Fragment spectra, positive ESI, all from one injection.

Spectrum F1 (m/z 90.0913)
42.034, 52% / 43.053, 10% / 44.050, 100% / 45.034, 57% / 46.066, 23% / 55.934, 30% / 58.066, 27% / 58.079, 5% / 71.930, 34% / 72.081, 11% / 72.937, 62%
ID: Likely formula C4H11NO ([M+H]+, ion C4H12NO+). Class: Organonitrogen compounds. (p = 0.98).
Annotated peaks: 72.081: C4H10N+ (loss of H2O) | 58.066: C3H8N+ (loss of CH4O) | 46.066: C2H8N+ (loss of C2H4O) | 45.034: C2H5O+ (loss of C2H7N) | 44.050: C2H6N+ (loss of C2H6O) | 43.053: C3H7+ (loss of CH5NO) | 42.034: C2H4N+ (loss of C2H8O)
Possible structures for C4H11NO [M+H]+ (probability): 2-(ethylamino)ethanol, CCNCCO 34% | Dimethylethanolamine, CN(C)CCO 19% | something else 47%

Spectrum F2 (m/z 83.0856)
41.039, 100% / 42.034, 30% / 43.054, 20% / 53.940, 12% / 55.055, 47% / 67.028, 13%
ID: The ion is C6H11+. (p = 0.94).
Annotated peaks: 43.054: C3H7+ (loss of C3H4) | 41.039: C3H5+ (loss of C3H6)

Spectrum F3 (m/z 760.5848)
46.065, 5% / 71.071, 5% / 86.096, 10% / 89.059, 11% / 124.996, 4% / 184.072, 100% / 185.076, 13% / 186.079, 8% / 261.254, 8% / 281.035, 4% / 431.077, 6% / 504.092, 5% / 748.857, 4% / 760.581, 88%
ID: PC 34:1, C42H82NO8P, [M+H]+; phosphatidylcholine by its class-specific fragments. Only the total of carbons and double bonds is known.
Annotated peaks: 760.581: precursor | 184.072: C5H15NO4P+ | 86.096: C5H12N+ | 46.065: C2H8N+

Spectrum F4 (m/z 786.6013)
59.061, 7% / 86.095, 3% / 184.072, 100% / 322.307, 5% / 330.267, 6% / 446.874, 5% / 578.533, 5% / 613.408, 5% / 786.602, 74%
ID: Level 3: PC 36:2 | C44H84NO8P | [M+H]+.
Annotated peaks: 786.602: precursor | 184.072: C5H15NO4P+

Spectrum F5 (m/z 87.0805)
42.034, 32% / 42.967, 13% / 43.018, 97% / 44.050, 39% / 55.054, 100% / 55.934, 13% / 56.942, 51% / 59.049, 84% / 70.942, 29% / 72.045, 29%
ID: Likely formula C5H10O ([M+H]+, ion C5H11O+). Class: Organooxygen compounds. (p = 0.93).
Annotated peaks: 59.049: C3H7O+ (loss of C2H4) | 55.054: C4H7+ (loss of CH4O) | 43.018: C2H3O+ (loss of C3H8)
Possible structures for C5H10O [M+H]+ (probability): 2-Pentanone, CCCC(C)=O 13% | 2-methyl-3-buten-2-ol, C=CC(C)(C)O 5% | 2-penten-1-ol, CCC=CCO 5% | PRENOL, CC(C)=CCO 3% | something else 74%

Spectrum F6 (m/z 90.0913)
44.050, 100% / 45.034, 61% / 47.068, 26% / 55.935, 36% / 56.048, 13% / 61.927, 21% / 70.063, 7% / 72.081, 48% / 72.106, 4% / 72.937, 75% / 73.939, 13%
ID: Likely formula C4H11NO ([M+H]+, ion C4H12NO+). Class: Organonitrogen compounds. (p = 0.96).
Annotated peaks: 72.081: C4H10N+ (loss of H2O) | 56.048: C3H6N+ (loss of CH6O) | 45.034: C2H5O+ (loss of C2H7N) | 44.050: C2H6N+ (loss of C2H6O)
Possible structures for C4H11NO [M+H]+ (probability): 2-(ethylamino)ethanol, CCNCCO 34% | Dimethylethanolamine, CN(C)CCO 19% | something else 47%

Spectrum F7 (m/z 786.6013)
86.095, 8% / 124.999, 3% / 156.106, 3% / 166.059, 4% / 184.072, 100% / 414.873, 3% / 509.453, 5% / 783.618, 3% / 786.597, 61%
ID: phosphatidylcholine; PC 36:2; C44H84NO8P; [M+H]+.
Annotated peaks: 786.597: precursor | 509.453: C32H61O4+ | 184.072: C5H15NO4P+ | 86.095: C5H12N+

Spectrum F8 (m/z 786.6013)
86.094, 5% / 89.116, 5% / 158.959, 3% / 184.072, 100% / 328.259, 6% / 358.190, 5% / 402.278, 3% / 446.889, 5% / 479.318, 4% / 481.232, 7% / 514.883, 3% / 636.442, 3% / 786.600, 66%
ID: phosphatidylcholine; PC 36:2; C44H84NO8P; [M+H]+. Only the total of carbons and double bonds is known.
Annotated peaks: 786.600: precursor | 184.072: C5H15NO4P+

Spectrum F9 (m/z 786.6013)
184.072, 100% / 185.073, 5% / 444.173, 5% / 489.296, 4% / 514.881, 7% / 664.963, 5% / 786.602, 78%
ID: Fragments are those of a phosphatidylcholine. Mass fits PC 36:2, C44H84NO8P, as [M+H]+.
Annotated peaks: 786.602: precursor | 184.072: C5H15NO4P+

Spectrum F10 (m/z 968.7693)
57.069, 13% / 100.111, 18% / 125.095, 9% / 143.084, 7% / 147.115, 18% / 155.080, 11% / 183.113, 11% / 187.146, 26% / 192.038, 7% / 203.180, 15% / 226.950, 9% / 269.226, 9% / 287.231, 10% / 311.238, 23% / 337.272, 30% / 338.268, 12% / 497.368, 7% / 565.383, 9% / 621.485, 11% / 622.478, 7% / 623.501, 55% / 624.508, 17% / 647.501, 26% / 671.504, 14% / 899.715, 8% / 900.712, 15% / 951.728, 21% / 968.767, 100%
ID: The ion is C63H102NO6+. Class: Glycerolipids. (p = 0.99).
Annotated peaks: 968.767: precursor | 900.712: C58H94NO6+ (loss of C5H8) | 899.715: C59H95O6+ (loss of C4H7N) | 671.504: C45H67O4+ | 647.501: C43H67O4+ | 623.501: C41H67O4+ | 622.478: C40H64NO4+ | 621.485: C41H65O4+ | 565.383: C36H53O5+ | 338.268: C20H36NO3+ | 337.272: C21H37O3+ | 311.238: C22H31O+ | 269.226: C20H29+ | 203.180: C15H23+ | 147.115: C11H15+ | 143.084: C11H11+ | 125.095: C8H13O+ | 57.069: C4H9+

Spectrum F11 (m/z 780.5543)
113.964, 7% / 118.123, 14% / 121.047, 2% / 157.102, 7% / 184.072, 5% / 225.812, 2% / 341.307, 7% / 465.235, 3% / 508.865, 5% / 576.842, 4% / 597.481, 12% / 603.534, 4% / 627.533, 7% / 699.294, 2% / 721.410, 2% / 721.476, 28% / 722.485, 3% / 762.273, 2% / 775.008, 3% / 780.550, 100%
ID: [M+H]+ of PC 36:5, C44H78NO8P. (p = 0.95).
Annotated peaks: 780.550: precursor | 721.476: C41H70O8P+ (loss of C3H9N) | 627.533: C41H71O4+ | 603.534: C39H71O4+ | 184.072: C5H15NO4P+ | 157.102: C12H13+ | 118.123: C6H16NO+

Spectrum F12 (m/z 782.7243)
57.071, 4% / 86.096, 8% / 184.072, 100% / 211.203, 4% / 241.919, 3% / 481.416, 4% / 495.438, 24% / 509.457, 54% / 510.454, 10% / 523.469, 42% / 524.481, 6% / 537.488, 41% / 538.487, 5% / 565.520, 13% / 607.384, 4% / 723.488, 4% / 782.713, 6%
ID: triacylglycerol; TG 45:0; C48H92O6; [M+NH4]+. Sum composition; the individual chains are not resolved.
Annotated peaks: 782.713: precursor | 565.520: C36H69O4+ | 537.488: C34H65O4+ | 523.469: C33H63O4+ | 510.454: C31H60NO4+ | 509.457: C32H61O4+ | 495.438: C31H59O4+

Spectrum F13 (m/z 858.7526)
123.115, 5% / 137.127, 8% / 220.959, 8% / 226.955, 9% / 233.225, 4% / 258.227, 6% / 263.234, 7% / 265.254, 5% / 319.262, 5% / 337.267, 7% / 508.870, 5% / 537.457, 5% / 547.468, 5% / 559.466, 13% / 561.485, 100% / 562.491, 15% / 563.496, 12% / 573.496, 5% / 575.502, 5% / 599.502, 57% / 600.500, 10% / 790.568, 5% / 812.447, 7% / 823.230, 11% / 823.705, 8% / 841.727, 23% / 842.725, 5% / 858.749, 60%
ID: [M+NH4]+ of TG 51:4, C54H96O6 (rule-based lipid annotation). Only the total of carbons and double bonds is known.
Annotated peaks: 858.749: precursor | 842.725: C53H96NO6+ (loss of CH4) | 841.727: C54H97O6+ (loss of NH3) | 600.500: C38H66NO4+ | 599.502: C39H67O4+ | 575.502: C37H67O4+ | 561.485: C36H65O4+ | 547.468: C35H63O4+ | 319.262: C21H35O2+ | 265.254: C18H33O+ | 263.234: C18H31O+ | 233.225: C17H29+

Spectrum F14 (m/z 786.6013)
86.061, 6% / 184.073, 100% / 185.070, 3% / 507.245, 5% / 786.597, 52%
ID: PC 36:2, C44H84NO8P, [M+H]+; phosphatidylcholine by its class-specific fragments.
Annotated peaks: 786.597: precursor | 184.073: C5H15NO4P+

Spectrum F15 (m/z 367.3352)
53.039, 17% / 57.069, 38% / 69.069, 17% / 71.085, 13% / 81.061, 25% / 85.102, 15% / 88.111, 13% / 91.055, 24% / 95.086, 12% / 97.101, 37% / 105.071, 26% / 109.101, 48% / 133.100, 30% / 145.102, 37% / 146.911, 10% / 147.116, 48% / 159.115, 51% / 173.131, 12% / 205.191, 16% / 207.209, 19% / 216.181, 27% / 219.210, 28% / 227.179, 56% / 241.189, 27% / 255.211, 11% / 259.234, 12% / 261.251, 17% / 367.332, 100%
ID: The ion is C27H43+. (p = 0.97).
Annotated peaks: 367.332: precursor | 255.211: C19H27+ | 227.179: C17H23+ | 219.210: C16H27+ | 207.209: C15H27+ | 173.131: C13H17+ | 147.116: C11H15+ | 145.102: C11H13+ | 133.100: C10H13+ | 109.101: C8H13+ | 105.071: C8H9+ | 97.101: C7H13+ | 95.086: C7H11+ | 91.055: C7H7+ | 85.102: C6H13+ | 71.085: C5H11+ | 69.069: C5H9+ | 57.069: C4H9+ | 53.039: C4H5+
Possible structures (probability): CC(C)CCCC(C)C1CCC2C3=CC=C4C=CCCC4(C)C3CCC21C as [M+H]+ 30% | 7alpha-Hydroxycholesterol, CC(C)CCCC(C)C1CCC2C3C(O)C=C4CC(O)CCC4(C)C3CCC12C as [M+H-2H2O]+ 4% | something else 66%

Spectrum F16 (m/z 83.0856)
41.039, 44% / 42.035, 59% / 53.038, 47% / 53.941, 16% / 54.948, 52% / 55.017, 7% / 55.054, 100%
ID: The ion is C6H11+. (p = 0.98).
Annotated peaks: 55.054: C4H7+ (loss of C2H4) | 53.038: C4H5+ (loss of C2H6) | 41.039: C3H5+ (loss of C3H6)

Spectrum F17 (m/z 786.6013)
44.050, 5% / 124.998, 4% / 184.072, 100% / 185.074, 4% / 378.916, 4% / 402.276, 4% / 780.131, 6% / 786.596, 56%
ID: PC 36:2, C44H84NO8P, [M+H]+; phosphatidylcholine by its class-specific fragments.
Annotated peaks: 786.596: precursor | 184.072: C5H15NO4P+ | 44.050: C2H6N+

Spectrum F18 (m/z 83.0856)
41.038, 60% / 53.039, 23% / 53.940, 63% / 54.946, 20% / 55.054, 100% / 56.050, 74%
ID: The ion is C6H11+. (p = 0.94).
Annotated peaks: 55.054: C4H7+ (loss of C2H4) | 53.039: C4H5+ (loss of C2H6) | 41.038: C3H5+ (loss of C3H6)

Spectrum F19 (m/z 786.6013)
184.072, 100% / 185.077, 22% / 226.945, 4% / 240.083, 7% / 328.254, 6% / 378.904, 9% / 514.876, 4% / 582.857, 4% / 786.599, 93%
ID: [M+H]+ of PC 36:2, C44H84NO8P (rule-based lipid annotation). Sum composition; the individual chains are not resolved.
Annotated peaks: 786.599: precursor | 184.072: C5H15NO4P+

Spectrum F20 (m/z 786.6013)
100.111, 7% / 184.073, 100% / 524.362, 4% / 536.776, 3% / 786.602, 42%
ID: Lipid: PC 36:2 (C44H84NO8P, [M+H]+).
Annotated peaks: 786.602: precursor | 184.073: C5H15NO4P+ | 100.111: C6H14N+

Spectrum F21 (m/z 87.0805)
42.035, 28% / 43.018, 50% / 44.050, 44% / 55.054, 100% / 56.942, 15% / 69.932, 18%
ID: Likely formula C5H10O ([M+H]+, ion C5H11O+). Class: Organooxygen compounds. (p = 0.95).
Annotated peaks: 55.054: C4H7+ (loss of CH4O) | 43.018: C2H3O+ (loss of C3H8)
Possible structures for C5H10O [M+H]+ (probability): 2-Pentanone, CCCC(C)=O 9% | PRENOL, CC(C)=CCO 5% | 2-penten-1-ol, CCC=CCO 4% | something else 82%

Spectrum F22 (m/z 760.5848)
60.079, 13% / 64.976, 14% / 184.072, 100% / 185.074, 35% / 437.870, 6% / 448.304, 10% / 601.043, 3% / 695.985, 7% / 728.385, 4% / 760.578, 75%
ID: Level 3: PC 34:1 | C42H82NO8P | [M+H]+.
Annotated peaks: 760.578: precursor | 184.072: C5H15NO4P+

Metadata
Organism or sample type: Homo sapiens
Acquired on: 6545 Q-TOF LC/MS
Project: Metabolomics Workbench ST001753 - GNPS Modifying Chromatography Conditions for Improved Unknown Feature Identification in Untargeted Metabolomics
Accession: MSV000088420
